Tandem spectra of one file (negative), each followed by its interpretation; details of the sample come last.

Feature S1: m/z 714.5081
strong (>30%): 253.217 [C16H29O2-] 281.248 [C18H33O2-]
medium (5-30%): 714.507 [C39H73NO8P- (precursor)]
weak (<5%): 78.958 140.011 254.221 478.293
Lipid: PE 16:1_18:1 (C39H74NO8P, [M-H]-). RT = 83 s Energy setting: 35.

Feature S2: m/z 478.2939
strong (>30%): 281.248 [C18H33O2-]
medium (5-30%): 196.038 [C5H11NO5P-] 282.252 478.293 [C23H45NO7P- (precursor)]
weak (<5%): 78.959 [O3P-] 108.901 140.011 214.048
[M-H]- of LPE 18:1, C23H46NO7P (rule-based lipid annotation). Double-bond position and branching are not determined. RT = 85 s Energy setting: 35.

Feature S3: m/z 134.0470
strong (>30%): 107.036 [C4H3N4-] 134.047 [C5H4N5- (precursor)]
medium (5-30%): 50.002 52.969 65.014 [C3HN2-] 99.925 116.888 117.144
The ion is C5H4N5-. May be an in-source fragment. RT = 86 s Energy setting: 35.

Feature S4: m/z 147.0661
strong (>30%): 71.050 [C4H7O-] 147.066 [C6H11O4- (precursor)]
medium (5-30%): 59.013 [C2H3O2-]
weak (<5%): 56.086 61.988 78.104 84.004 98.114 129.055 [C6H9O3-]
The ion is C6H11O4-. RT = 88 s Energy setting: 35.

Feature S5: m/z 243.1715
strong (>30%): 59.014 [C2H3O2-] 243.171 [C12H23N2O3- (precursor)]
medium (5-30%): 92.927 94.924 130.087 [C6H12NO2-] 199.181 [C11H23N2O-]
weak (<5%): 67.953 109.872
Likely formula C12H24N2O3 ([M-H]-, ion C12H23N2O3-). RT = 89 s Energy setting: 35.

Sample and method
Organism or sample type: Vibrio cholerae
MS platform: Thermo Fusion Orbitrap
Study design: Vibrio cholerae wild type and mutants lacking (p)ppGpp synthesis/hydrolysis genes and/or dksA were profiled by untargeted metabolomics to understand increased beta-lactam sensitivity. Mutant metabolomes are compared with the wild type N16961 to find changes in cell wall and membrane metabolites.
Material: bacterial cells
Strain: N16961 background
Method: hilic neg
Data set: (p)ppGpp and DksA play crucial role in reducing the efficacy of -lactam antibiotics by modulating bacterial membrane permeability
